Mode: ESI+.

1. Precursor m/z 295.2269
[81.0701:28] [C6H9+] [93.0700:25] [C7H9+] [95.0493:20] [C6H7O+] [95.0856:34] [C7H11+] [97.0648:13] [C6H9O+] [107.0856:26] [C8H11+]
[109.0649:16] [C7H9O+] [109.1012:17] [C8H13+] [119.0855:13] [C9H11+] [121.1013:24] [C9H13+] [133.1015:14] [C10H13+] [135.1173:13] [C10H15+]
[277.2166:100] [C18H29O2+ (H2O lost)] [295.2266:80] [precursor]
Assignment: Ion formula C18H31O3+; adduct and structure open. (p = 1.00). RT 597 s.

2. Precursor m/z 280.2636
[81.0701:97] [C6H9+] [83.0858:56] [C6H11+] [95.0856:100] [C7H11+] [97.1014:39] [C7H13+] [107.0856:38] [C8H11+] [109.1014:67] [C8H13+]
[121.1012:33] [C9H13+] [123.1169:34] [C9H15+] [147.1169:34] [C11H15+] [219.0569:31] [220.0610:64] [245.2265:66] [C18H29+ (H2O + NH3 lost)]
[263.2378:55] [C18H31O+ (NH3 lost)] [280.2640:48] [precursor]
Assignment: Ion formula C18H34NO+; adduct and structure open. (p = 0.99). RT 614 s.

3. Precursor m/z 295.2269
[81.0701:25] [C6H9+] [83.0857:20] [C6H11+] [93.0700:25] [C7H9+] [95.0856:21] [C7H11+] [97.1013:22] [C7H13+] [99.0806:37] [C6H11O+]
[107.0857:25] [C8H11+] [109.1013:19] [C8H13+] [121.1013:17] [C9H13+] [125.0963:18] [C8H13O+] [135.1170:17] [C10H15+] [163.1119:18] [C11H15O+]
[277.2166:71] [C18H29O2+ (H2O lost)] [295.2271:100] [precursor]
Assignment: Ion formula C18H31O3+; adduct and structure open. (p = 0.99). RT 592 s.

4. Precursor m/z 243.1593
[81.0701:53] [C6H9+] [83.0858:37] [C6H11+] [95.0856:86] [C7H11+] [97.1013:27] [C7H13+] [109.1013:43] [C8H13+] [119.0856:24] [C9H11+]
[123.1169:22] [C9H15+] [133.1013:27] [C10H13+] [137.1326:22] [C10H17+] [161.1327:94] [C12H17+ (CH6O4 lost)] [171.1172:21] [C13H15+ (H8O4 lost)] [179.1432:47] [C12H19O+ (CH2O2 + H2O lost)]
[189.1276:31] [C13H17O+ (3 H2O lost)] [243.1594:100] [precursor]
Assignment: Ion formula C13H23O4+; adduct and structure open. (p = 1.00). RT 578 s.

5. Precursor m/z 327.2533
[81.0701:43] [C6H9+] [85.1014:40] [C6H13+] [93.0700:34] [C7H9+] [95.0856:45] [C7H11+] [107.0857:26] [C8H11+] [113.0962:49] [C7H13O+]
[121.1013:87] [C9H13+] [139.1118:80] [C9H15O+] [149.0962:27] [C10H13O+] [183.1380:36] [C11H19O2+] [217.1436:34] [C11H21O4+] [277.2165:100] [C18H29O2+ (CH6O2 lost)]
[295.2271:39] [C18H31O3+ (CH4O lost)] [309.2428:41] [C19H33O3+ (H2O lost)]
Assignment: Likely formula C19H34O4 ([M+H]+, ion C19H35O4+). Class: Fatty Acyls. (p = 0.95). RT 575 s.

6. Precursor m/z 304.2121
[97.0649:6] [C6H9O+] [113.0598:6] [C6H9O2+] [125.0599:5] [C7H9O2+] [135.1169:5] [C10H15+] [153.1275:35] [C10H17O+] [159.1170:5] [C12H15+]
[163.1118:5] [C11H15O+] [177.1275:17] [C12H17O+] [187.1118:8] [C13H15O+] [195.1382:5] [C12H19O2+] [205.1225:26] [C13H17O2+ (C2H13NO3 lost)] [223.1332:30] [C13H19O3+ (C2H11NO2 lost)]
[241.1438:100] [C13H21O4+ (C2H9NO lost)] [255.1594:29] [C14H23O4+ (CH7NO lost)]
Assignment: Likely formula C15H26O5 ([M+NH4]+, ion C15H30NO5+). (p = 0.98). RT 569 s.

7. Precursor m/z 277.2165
[81.0701:33] [C6H9+] [95.0857:55] [C7H11+] [105.0700:27] [C8H9+] [119.0856:28] [C9H11+] [121.1015:27] [C9H13+] [129.0700:30] [C10H9+]
[133.1013:31] [C10H13+] [161.1326:48] [C12H17+] [171.1169:32] [189.1274:29] [C13H17O+ (C5H12O lost)] [241.1953:50] [C18H25+ (2 H2O lost)] [249.2216:49] [C17H29O+ (CO lost)]
[259.2061:79] [C18H27O+ (H2O lost)] [277.2167:100] [precursor]
Assignment: Ion formula C18H29O2+; adduct and structure open. (p = 1.00). RT 615 s.

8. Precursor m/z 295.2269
[81.0702:26] [C6H9+] [83.0858:21] [C6H11+] [93.0699:22] [C7H9+] [95.0856:30] [C7H11+] [97.1013:17] [C7H13+] [99.0806:32] [C6H11O+]
[105.0336:20] [C7H5O+] [107.0857:23] [C8H11+] [109.1013:21] [C8H13+] [135.1170:20] [C10H15+] [163.1120:18] [C11H15O+] [277.1591:20]
[277.2166:61] [C18H29O2+ (H2O lost)] [295.2280:100] [precursor]
Assignment: Ion formula C18H31O3+; adduct and structure open. (p = 1.00). RT 632 s.

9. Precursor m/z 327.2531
[81.0700:7] [C6H9+] [93.0700:7] [C7H9+] [95.0856:7] [C7H11+] [99.0805:13] [C6H11O+] [107.0856:8] [C8H11+] [109.1013:7] [C8H13+]
[135.1169:8] [C10H15+] [141.1275:28] [C9H17O+] [163.1119:8] [C11H15O+] [169.1224:14] [C10H17O2+] [259.2059:8] [C18H27O+ (CH8O3 lost)] [277.2165:50] [C18H29O2+ (CH6O2 lost)]
[295.2271:100] [C18H31O3+ (CH4O lost)] [327.2508:18] [precursor]
Assignment: Likely formula C19H34O4 ([M+H]+, ion C19H35O4+). Class: Fatty Acyls. (p = 0.99). RT 632 s.
Structure candidates for C19H34O4 [M+H]+, most likely first: CCCCCC(=O)CCCC(=O)CCCCCCCC(=O)OC (in silico) 9% | methyl 9,12-dioxooctadecanoate, CCCCCCC(=O)CCC(=O)CCCCCCCC(=O)OC 7% | none of these 84%

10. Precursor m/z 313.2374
[81.0701:6] [C6H9+] [93.0700:7] [C7H9+] [95.0856:11] [C7H11+] [99.0805:7] [C6H11O+] [107.0857:5] [C8H11+] [109.1013:6] [C8H13+]
[121.1012:6] [C9H13+] [135.1168:5] [C10H15+] [137.0962:5] [C9H13O+] [151.1119:10] [C10H15O+] [221.1539:4] [277.2165:56] [C18H29O2+ (2 H2O lost)]
[295.2271:100] [C18H31O3+ (H2O lost)] [313.2355:5] [precursor]
Assignment: Level 3: related to FA 18:2;O, with +O (+15.9949 Da). That gives C18H32O4 ([M+H]+). Suggests an extra oxygen (hydroxylated or oxidized form). The link is tentative. RT 602 s.

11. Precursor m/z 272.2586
[85.1013:2] [C6H13+] [95.0855:1] [100.0756:1] [C5H10NO+] [104.0707:20] [C4H10NO2+] [109.0656:1] [109.1018:1] [C8H13+]
[119.0860:1] [195.1382:2] [211.2059:2] [C14H27O+ (C2H7NO lost)] [219.1745:1] [237.1855:2] [254.2482:11] [C16H32NO+ (H2O lost)]
[255.1597:1] [272.2589:100] [precursor]
Assignment: Likely formula C16H33NO2 ([M+H]+, ion C16H34NO2+). (p = 0.76). RT 553 s.

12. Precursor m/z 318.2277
[81.0700:25] [C6H9+] [85.0650:36] [C5H9O+] [95.0856:43] [C7H11+] [107.0855:27] [C8H11+] [113.0597:26] [C6H9O2+] [173.1326:89] [C13H17+]
[191.1431:73] [C13H19O+] [193.1593:20] [C13H21O+] [199.0960:28] [219.1380:23] [C14H19O2+ (C2H13NO3 lost)] [223.1695:100] [C14H23O2+ (C2H9NO3 lost)] [237.1481:35] [C14H21O3+ (C2H11NO2 lost)]
[269.1755:42] [C15H25O4+ (CH7NO lost)] [270.2800:32]
Assignment: Likely formula C16H28O5 ([M+NH4]+, ion C16H32NO5+). (p = 0.92). RT 590 s.

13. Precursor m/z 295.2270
[81.0701:24] [C6H9+] [93.0701:17] [C7H9+] [95.0856:22] [C7H11+] [107.0856:23] [C8H11+] [109.1013:19] [C8H13+] [121.1013:20] [C9H13+]
[133.1012:14] [C10H13+] [147.1169:16] [C11H15+] [149.1328:17] [C11H17+] [231.2112:20] [C17H27+ (CH2O2 + H2O lost)] [249.2216:27] [C17H29O+ (CH2O2 lost)] [259.2063:18] [C18H27O+ (2 H2O lost)]
[277.2164:100] [C18H29O2+ (H2O lost)] [295.2257:41] [precursor]
Assignment: Ion formula C18H31O3+; adduct and structure open. (p = 1.00). RT 609 s.

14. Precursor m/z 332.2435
[81.0690:4] [C6H9+] [95.0845:6] [109.1001:4] [113.0598:5] [C6H9O2+] [121.1012:6] [C9H13+] [163.1488:4] [C12H19+]
[181.1589:28] [C12H21O+] [187.1480:5] [C14H19+] [205.1589:4] [223.1694:8] [C14H23O2+] [233.1541:5] [C15H21O2+ (C2H13NO3 lost)] [251.1644:28] [C15H23O3+ (C2H11NO2 lost)]
[269.1750:100] [C15H25O4+ (C2H9NO lost)] [283.1909:17] [C16H27O4+ (CH7NO lost)]
Assignment: Likely formula C17H30O5 ([M+NH4]+, ion C17H34NO5+). (p = 0.95). RT 612 s.

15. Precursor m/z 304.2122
[81.0701:14] [C6H9+] [95.0856:13] [C7H11+] [111.0442:15] [C6H7O2+] [135.1169:16] [C10H15+] [139.0755:15] [C8H11O2+] [149.1328:12] [C11H17+]
[159.1170:52] [C12H15+] [177.1276:94] [C12H17O+] [179.1431:13] [C12H19O+] [205.1227:13] [C13H17O2+ (C2H13NO3 lost)] [209.1539:100] [C13H21O2+ (C2H9NO3 lost)] [223.1332:28] [C13H19O3+ (C2H11NO2 lost)]
[237.1489:11] [C14H21O3+ (CH9NO2 lost)] [255.1595:36] [C14H23O4+ (CH7NO lost)]
Assignment: Likely formula C15H26O5 ([M+NH4]+, ion C15H30NO5+). (p = 0.99). RT 560 s.

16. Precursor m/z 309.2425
[81.0701:21] [C6H9+] [93.0701:19] [C7H9+] [95.0493:16] [C6H7O+] [95.0856:21] [C7H11+] [99.0806:20] [C6H11O+] [107.0857:19] [C8H11+]
[109.1012:14] [C8H13+] [113.0962:15] [C7H13O+] [121.1013:17] [C9H13+] [125.0962:14] [C8H13O+] [151.1117:17] [C10H15O+] [165.1277:21] [C11H17O+]
[277.2165:100] [C18H29O2+ (CH4O lost)] [309.2421:50] [precursor]
Assignment: Ion formula C19H33O3+; adduct and structure open. Class: Fatty Acyls. (p = 1.00). RT 606 s.

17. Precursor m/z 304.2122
[81.0701:22] [C6H9+] [95.0857:13] [C7H11+] [99.0806:9] [C6H11O+] [125.0598:20] [C7H9O2+] [133.1012:9] [C10H13+] [135.1170:17] [C10H15+]
[149.1328:11] [C11H17+] [159.1171:44] [C12H15+] [177.1276:100] [C12H17O+] [205.1230:15] [C13H17O2+ (C2H13NO3 lost)] [209.1538:96] [C13H21O2+ (C2H9NO3 lost)] [223.1330:12] [C13H19O3+ (C2H11NO2 lost)]
[237.1490:13] [C14H21O3+ (CH9NO2 lost)] [255.1595:45] [C14H23O4+ (CH7NO lost)]
Assignment: Likely formula C15H26O5 ([M+NH4]+, ion C15H30NO5+). (p = 0.99). RT 554 s.

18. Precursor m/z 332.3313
[91.0543:8] [C7H7+] [117.0699:2] [119.0857:100] [C9H11+] [212.2375:14] [C14H30N+] [214.2529:3] [332.3317:52] [precursor]
Assignment: Ion formula C23H42N+; adduct and structure open. Class: Benzene and substituted derivatives. (p = 1.00). RT 625 s.

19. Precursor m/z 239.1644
[81.0701:37] [C6H9+] [93.0701:23] [C7H9+] [95.0857:26] [C7H11+] [105.0700:27] [C8H9+] [119.0856:31] [C9H11+] [121.1013:31] [C9H13+]
[123.0803:22] [C8H11O+] [133.1014:24] [C10H13+] [135.1168:22] [C10H15+] [161.1327:100] [C12H17+ (C2H6O3 lost)] [189.1279:30] [C13H17O+ (CH6O2 lost)] [207.1382:80] [C13H19O2+ (CH4O lost)]
[211.1694:82] [C13H23O2+ (CO lost)] [239.1640:64] [precursor]
Assignment: Ion formula C14H23O3+; adduct and structure open. (p = 1.00). RT 557 s.

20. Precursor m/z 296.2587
[81.0701:63] [C6H9+] [83.0857:31] [C6H11+] [93.0699:37] [C7H9+] [95.0856:53] [C7H11+] [107.0856:36] [C8H11+] [109.1013:35] [C8H13+]
[121.1012:46] [C9H13+] [123.1168:22] [C9H15+] [135.1169:45] [C10H15+] [141.1274:41] [C9H17O+] [153.1275:72] [C10H17O+] [261.2215:34] [C18H29O+ (H2O + NH3 lost)]
[279.2321:100] [C18H31O2+ (NH3 lost)] [296.2587:29] [precursor]
Assignment: Ion formula C18H34NO2+; adduct and structure open. (p = 1.00). RT 619 s.

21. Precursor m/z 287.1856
[81.0702:10] [C6H9+] [97.0649:12] [C6H9O+] [113.0598:11] [C6H9O2+] [125.0599:14] [C7H9O2+] [135.1169:9] [C10H15+] [153.1275:66] [C10H17O+]
[159.1172:12] [C12H15+] [163.1121:8] [177.1277:25] [C12H17O+] [187.1122:15] [C13H15O+] [205.1226:43] [C13H17O2+ (C2H10O3 lost)] [223.1327:36] [C13H19O3+ (C2H8O2 lost)]
[241.1434:100] [C13H21O4+ (C2H6O lost)] [269.1542:9]
Assignment: Likely formula C15H26O5 ([M+H]+, ion C15H27O5+). (p = 0.99). RT 570 s.

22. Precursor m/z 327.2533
[81.0701:43] [C6H9+] [85.1013:68] [C6H13+] [93.0700:33] [C7H9+] [95.0856:66] [C7H11+] [107.0856:29] [C8H11+] [113.0962:82] [C7H13O+]
[121.1013:65] [C9H13+] [139.1118:33] [C9H15O+] [147.1169:29] [C11H15+] [149.0963:28] [C10H13O+] [165.1275:28] [C11H17O+] [226.2169:66]
[277.2164:100] [C18H29O2+ (CH6O2 lost)] [309.2427:43] [C19H33O3+ (H2O lost)]
Assignment: Ion formula C19H35O4+; adduct and structure open. (p = 0.99). RT 596 s.

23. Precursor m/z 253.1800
[95.0493:5] [C6H7O+] [95.0857:5] [C7H11+] [97.0287:7] [C5H5O2+] [109.1013:5] [C8H13+] [123.0445:9] [C7H7O2+] [137.0960:5] [C9H13O+]
[141.0548:45] [C7H9O3+] [151.1118:5] [C10H15O+] [161.0599:5] [175.0759:5] [179.1068:18] [C11H15O2+ (C4H10O lost)] [197.1174:100] [C11H17O3+ (C4H8 lost)]
[235.1125:12] [253.1804:17] [precursor]
Assignment: Ion formula C15H25O3+; adduct and structure open. (p = 1.00). RT 600 s.

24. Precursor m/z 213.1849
[81.0701:52] [C6H9+] [83.0857:14] [C6H11+] [85.0650:10] [C5H9O+] [93.0700:20] [C7H9+] [95.0856:66] [C7H11+] [97.1013:10] [C7H13+]
[99.0805:10] [C6H11O+] [107.0857:23] [C8H11+] [109.1013:19] [C8H13+] [121.1013:31] [123.1169:10] [C9H15+ (C4H10O2 lost)] [135.1169:24] [C10H15+ (C3H10O2 lost)]
[177.1640:21] [C13H21+ (2 H2O lost)] [213.1851:100] [precursor]
Assignment: Likely formula C13H24O2 ([M+H]+, ion C13H25O2+). (p = 0.89). RT 579 s.

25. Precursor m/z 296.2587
[81.0701:66] [C6H9+] [93.0700:24] [C7H9+] [95.0856:64] [C7H11+] [107.0857:23] [C8H11+] [109.1013:58] [C8H13+] [121.1013:31] [C9H13+]
[123.1171:25] [C9H15+] [127.1119:41] [C8H15O+] [135.1171:33] [C10H15+] [169.1226:28] [C10H17O2+] [260.2098:28] [278.2198:45]
[279.2321:100] [C18H31O2+ (NH3 lost)] [296.2589:26] [precursor]
Assignment: Ion formula C18H34NO2+; adduct and structure open. (p = 1.00). RT 613 s.

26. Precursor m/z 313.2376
[81.0701:10] [C6H9+] [93.0700:9] [C7H9+] [95.0856:8] [C7H11+] [97.1013:7] [C7H13+] [99.0805:17] [C6H11O+] [107.0856:9] [C8H11+]
[109.1013:9] [C8H13+] [135.1169:9] [C10H15+] [141.1275:37] [161.1326:7] [C12H17+] [163.1119:10] [C11H15O+] [169.1224:17] [C10H17O2+]
[277.2166:45] [C18H29O2+ (2 H2O lost)] [295.2271:100] [C18H31O3+ (H2O lost)]
Assignment: Level 3: related to FA 18:2;O, with +O (+15.9949 Da). Ion C18H33O4+, neutral C18H32O4. Likely change: an extra oxygen (hydroxylated or oxidized form). The link is tentative. RT 592 s.

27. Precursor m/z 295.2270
[79.0545:9] [C6H7+] [81.0701:18] [C6H9+] [85.1014:21] [C6H13+] [89.0599:15] [93.0700:14] [C7H9+] [95.0493:16] [C6H7O+]
[95.0856:16] [C7H11+] [107.0856:12] [C8H11+] [109.1014:13] [C8H13+] [113.0962:18] [C7H13O+] [151.1119:12] [C10H15O+] [165.1276:38] [C11H17O+]
[277.2167:73] [C18H29O2+ (H2O lost)] [295.2272:100] [precursor]
Assignment: Ion formula C18H31O3+; adduct and structure open. (p = 1.00). RT 603 s.

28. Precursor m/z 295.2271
[81.0701:18] [C6H9+] [93.0700:13] [C7H9+] [95.0856:25] [C7H11+] [109.1013:14] [C8H13+] [121.1013:16] [C9H13+] [133.1013:12] [C10H13+]
[161.1328:21] [C12H17+] [189.1275:13] [231.2112:21] [C17H27+ (CH2O2 + H2O lost)] [241.1954:23] [C18H25+ (3 H2O lost)] [249.2216:28] [C17H29O+ (CH2O2 lost)] [259.2060:57] [C18H27O+ (2 H2O lost)]
[277.2166:100] [C18H29O2+ (H2O lost)] [295.2269:16] [precursor]
Assignment: Ion formula C18H31O3+; adduct and structure open. (p = 1.00). RT 615 s.

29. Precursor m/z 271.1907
[81.0702:23] [C6H9+] [93.0700:28] [C7H9+] [95.0856:31] [C7H11+] [107.0858:21] [C8H11+] [109.1014:23] [C8H13+] [119.0857:29] [C9H11+]
[121.1014:35] [C9H13+] [133.1014:48] [C10H13+] [175.1483:22] [C13H19+ (C2H8O4 lost)] [189.1640:65] [C14H21+ (CH6O4 lost)] [207.1746:29] [C14H23O+ (CH2O2 + H2O lost)] [235.1697:49] [C15H23O2+ (2 H2O lost)]
[239.1647:24] [C14H23O3+ (CH4O lost)] [271.1916:100] [precursor]
Assignment: Ion formula C15H27O4+; adduct and structure open. (p = 1.00). RT 559 s.

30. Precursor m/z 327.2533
[81.0701:50] [C6H9+] [85.1013:83] [C6H13+] [93.0700:40] [C7H9+] [95.0856:70] [C7H11+] [113.0962:100] [C7H13O+] [121.1013:93] [C9H13+]
[139.1119:72] [C9H15O+] [147.1169:30] [C11H15+] [149.0963:35] [C10H13O+] [165.1276:34] [C11H17O+] [183.1381:36] [C11H19O2+] [217.1436:28] [C11H21O4+]
[277.2165:100] [C18H29O2+ (CH6O2 lost)] [309.2425:47] [C19H33O3+ (H2O lost)]
Assignment: Likely formula C19H34O4 ([M+H]+, ion C19H35O4+). (p = 0.95). RT 605 s.

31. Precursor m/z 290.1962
[109.1014:9] [C8H13+] [111.0442:22] [C6H7O2+] [115.0391:4] [121.1012:4] [C9H13+] [135.1169:7] [C10H15+] [145.1015:5] [C11H13+]
[153.1276:19] [C10H17O+] [163.1120:30] [C11H15O+] [173.0963:8] [C12H13O+] [181.1225:40] [C11H17O2+] [191.1069:50] [C12H15O2+ (C2H13NO3 lost)] [209.1173:23] [C12H17O3+ (C2H11NO2 lost)]
[227.1281:100] [C12H19O4+ (C2H9NO lost)] [241.1438:43]
Assignment: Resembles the [M+NH4]+ spectrum of 4-Oxododecanedioic acid (O=C(O)CCCCCCCC(=O)CCC(=O)O, m/z 262.1649); the precursor differs by +C2H4. Likely C14H24O5, observed as [M+NH4]+. The scaffold is a hypothesis. RT 552 s.

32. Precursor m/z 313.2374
[81.0701:27] [C6H9+] [93.0699:21] [C7H9+] [95.0856:37] [C7H11+] [107.0857:21] [C8H11+] [109.1014:24] [C8H13+] [119.0858:16] [C9H11+]
[121.1012:25] [C9H13+] [133.1009:15] [C10H13+] [135.1167:21] [C10H15+] [147.1172:16] [C11H15+] [277.2169:47] [C18H29O2+ (2 H2O lost)] [281.2115:24]
[295.2273:31] [C18H31O3+ (H2O lost)] [313.2368:100] [precursor]
Assignment: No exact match. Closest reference: FA 18:2;O3 ([M+H-H2O]+ 311.2217), shifted by +2.0157 (+H2). That gives C18H33O4+. Treat the relationship as a lead only. RT 618 s.

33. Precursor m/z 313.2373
[81.0701:17] [C6H9+] [93.0700:13] [C7H9+] [95.0856:23] [C7H11+] [107.0857:12] [C8H11+] [109.1014:12] [C8H13+] [121.1013:21] [C9H13+]
[135.1168:16] [C10H15+] [147.1170:10] [C11H15+] [151.1119:8] [C10H15O+] [231.2109:9] [C17H27+ (CH6O4 lost)] [249.2216:23] [277.2166:100] [C18H29O2+ (2 H2O lost)]
[295.2273:26] [C18H31O3+ (H2O lost)] [313.2357:67] [precursor]
Assignment: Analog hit: FA 18:2;O3 | [M+H-H2O]+ | delta +2.0157 | +H2. That gives C18H33O4+. Suggests two more hydrogens (a reduced form). The formula is firmer than the structure. RT 608 s.

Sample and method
Source given for the study: environmental samples
MS platform: Q Exactive
Run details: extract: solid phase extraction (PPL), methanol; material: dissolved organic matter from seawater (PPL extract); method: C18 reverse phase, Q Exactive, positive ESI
Data set: Lab ETNP 2017 and 2018
